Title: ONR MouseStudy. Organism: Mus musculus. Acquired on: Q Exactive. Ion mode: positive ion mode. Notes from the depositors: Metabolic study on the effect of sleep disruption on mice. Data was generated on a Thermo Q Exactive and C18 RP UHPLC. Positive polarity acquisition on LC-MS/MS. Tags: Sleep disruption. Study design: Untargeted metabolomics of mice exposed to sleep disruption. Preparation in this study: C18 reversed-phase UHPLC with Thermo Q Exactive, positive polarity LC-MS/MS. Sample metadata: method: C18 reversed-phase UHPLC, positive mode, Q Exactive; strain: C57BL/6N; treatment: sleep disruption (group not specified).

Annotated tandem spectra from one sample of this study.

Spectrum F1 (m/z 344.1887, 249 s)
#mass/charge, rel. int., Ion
239.146, 100, C14H23OS+
222.185, 97, C14H24NO+
344.189, 75, C17H30NO4S+ (precursor)
155.143, 46, C10H19O+
223.169, 33, C14H23O2+
240.195, 25, C14H26NO2+
88.039, 24, C3H6NO2+
71.086, 23, C5H11+
95.085, 22, C7H11+
81.070, 22, C6H9+
280.172, 21, C16H26NOS+
240.150, 18, 
223.189, 17, 
139.021, 16, C7H7OS+
258.152, 15, C13H24NO2S+
57.070, 14, C4H9+
96.044, 13, C5H6NO+
85.101, 12, C6H13+
326.178, 12, C17H28NO3S+
122.027, 12, C3H8NO2S+
67.055, 9, C5H7+
69.070, 8, C5H9+
Assignment: Likely formula C17H29NO4S ([M+H]+, ion C17H30NO4S+). Likely class: Carboxylic acids and derivatives. (p = 0.78)

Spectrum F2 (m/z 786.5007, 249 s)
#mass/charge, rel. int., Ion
439.357, 100, C30H47O2+
85.028, 71, C4H5O2+
97.028, 66, C5H5O2+
457.368, 64, C30H49O3+
421.345, 52, C30H45O+
145.049, 43, C6H9O4+
207.174, 38, C14H23O+
133.049, 38, C5H9O4+
95.086, 37, C7H11+
115.039, 36, C5H7O3+
189.163, 34, C14H21+
175.148, 34, C13H19+
440.361, 30, 
127.039, 29, C6H7O3+
149.133, 28, C11H17+
177.164, 28, C13H21+
201.164, 27, C15H21+
215.180, 26, C16H23+
73.029, 24, C3H5O2+
458.372, 23, 
187.148, 22, C14H19+
203.179, 21, C15H23+
Assignment: Likely formula C41H68O13 ([M+NH4]+, ion C41H72NO13+). Likely class: Prenol lipids. (p = 0.98)

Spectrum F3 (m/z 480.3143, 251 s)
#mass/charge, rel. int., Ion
75.027, 100, C3H7S+
335.236, 33, C24H31O+
92.053, 28, C3H10NS+
462.304, 28, C27H44NO3S+
444.293, 22, C27H42NO2S+
317.226, 19, C24H29+
426.282, 15, C27H40NOS+
227.143, 12, C16H19O+
463.306, 12, 
353.247, 11, C24H33O2+
480.316, 10, C27H46NO4S+ (precursor)
209.133, 10, C16H17+
445.296, 9, 
336.239, 9, 
123.055, 7, 
235.148, 6, C18H19+
330.206, 6, C20H28NO3+
427.285, 6, 
253.159, 6, C18H21O+
174.095, 5, C8H16NOS+
318.230, 5, 
307.241, 4, 
Assignment: Likely formula C27H45NO4S ([M+H]+, ion C27H46NO4S+). Likely class: Steroids and steroid derivatives. (p = 0.92).
Possible structures for C27H45NO4S [M+H]+ (probability): CSCCNC(=O)CCC(C)C1CCC2C3C(O)CC4CC(O)CCC4(C)C3CC(=O)C12C (in silico) 0.14; other 0.86

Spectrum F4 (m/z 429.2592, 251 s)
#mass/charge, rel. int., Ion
429.260, 100, C24H38NaO5+ (precursor)
85.029, 46, C4H5O2+
133.065, 27, C9H9O+
121.101, 23, C9H13+
95.086, 21, C7H11+
60.081, 19, 
109.101, 18, C8H13+
135.117, 18, C10H15+
81.070, 17, C6H9+
141.128, 14, C9H17O+
191.179, 14, C14H23+
107.086, 14, C8H11+
67.055, 11, C5H7+
93.070, 11, C7H9+
57.070, 10, C4H9+
69.070, 9, C5H9+
353.234, 8, C20H33O5+
133.101, 8, C10H13+
97.101, 8, C7H13+
83.086, 8, C6H11+
71.086, 7, C5H11+
119.085, 7, C9H11+
Assignment: Likely formula C24H38O5 ([M+Na]+, ion C24H38NaO5+). (p = 0.90).
Possible structures for C24H38O5 [M+Na]+ (probability): 3-Dehydrocholic acid, CC(CCC(=O)O)C1CCC2C3C(O)CC4CC(=O)CCC4(C)C3CC(O)C12C 0.14; Alfaprostol, COC(=O)CCCC=CCC1C(O)CC(O)C1C#CC(O)CCC1CCCCC1 0.11; 3alpha,6beta,7beta-Trihydroxy-5beta-chol-22-en-24-oic Acid, CC(C=CC(=O)O)C1CCC2C3C(O)C(O)C4CC(O)CCC4(C)C3CCC12C 0.05; other 0.70

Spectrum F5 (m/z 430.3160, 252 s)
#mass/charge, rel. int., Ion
430.315, 100, C23H44NO6+ (precursor)
85.029, 77, C4H5O2+
95.086, 46, C7H11+
121.101, 41, C9H13+
81.070, 36, C6H9+
109.101, 30, C8H13+
159.117, 29, C12H15+
135.117, 27, C10H15+
145.101, 26, C11H13+
161.133, 25, C12H17+
60.081, 25, C3H10N+
107.086, 25, C8H11+
93.070, 24, C7H9+
147.117, 23, C11H15+
173.132, 22, C13H17+
411.291, 22, 
119.086, 20, C9H11+
281.226, 20, C21H29+
69.070, 19, C5H9+
133.101, 19, C10H13+
105.070, 18, C8H9+
133.065, 18, C9H9O+
Assignment: [M+H]+ of CAR 16:1;O2, C23H43NO6 (rule-based lipid annotation).

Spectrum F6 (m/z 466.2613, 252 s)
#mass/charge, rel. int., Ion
93.070, 100, C7H9+
119.086, 93, C9H11+
105.070, 80, C8H9+
95.085, 79, C7H11+
91.054, 75, C7H7+
81.070, 73, C6H9+
85.029, 71, C4H5O2+
131.086, 68, C10H11+
133.101, 68, C10H13+
107.086, 66, C8H11+
145.101, 61, C11H13+
88.039, 59, C3H6NO2+
79.054, 55, C6H7+
159.117, 52, C12H15+
121.101, 52, C9H13+
147.117, 51, C11H15+
109.101, 50, C8H13+
67.055, 47, C5H7+
143.086, 47, C11H11+
173.132, 45, C13H17+
135.117, 43, C10H15+
117.070, 40, C9H9+
Assignment: Formula only (level 4): ion C25H40NO5S+; adduct uncertain.

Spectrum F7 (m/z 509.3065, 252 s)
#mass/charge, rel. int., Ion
347.256, 100, C20H36NaO3+
509.309, 97, C26H46NaO8+ (precursor)
185.042, 39, C6H10NaO5+
348.260, 25, 
95.086, 11, C7H11+
165.091, 9, C10H13O2+
81.070, 8, C6H9+
107.085, 8, C8H11+
93.070, 5, C7H9+
133.101, 4, C10H13+
135.117, 4, C10H15+
145.101, 4, C11H13+
119.085, 4, C9H11+
109.101, 4, C8H13+
121.101, 4, C9H13+
105.070, 4, 
161.133, 4, 
111.081, 3, 
135.081, 3, 
171.116, 3, 
492.297, 3, 
69.070, 3, 
Assignment: Likely formula C26H46O8 ([M+Na]+, ion C26H46NaO8+). (p = 0.93)

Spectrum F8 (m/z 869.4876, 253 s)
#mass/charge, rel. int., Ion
109.028, 100, C6H5O2+
127.039, 64, C6H7O3+
97.028, 30, C5H5O2+
187.061, 29, C8H11O5+
95.086, 26, C7H11+
437.342, 25, C30H45O2+
189.164, 25, C14H21+
85.029, 23, C4H5O2+
121.101, 20, C9H13+
149.132, 19, C11H17+
169.050, 19, C8H9O4+
201.164, 18, C15H21+
247.080, 18, C10H15O7+
133.101, 17, C10H13+
425.341, 16, C29H45O2+
177.164, 14, C13H21+
203.179, 14, C15H23+
81.034, 14, C5H5O+
161.132, 14, C12H17+
173.132, 13, C13H17+
81.070, 13, C6H9+
231.174, 13, C16H23O+
Assignment: Likely formula C45H72O16 ([M+H]+, ion C45H73O16+). (p = 0.98)
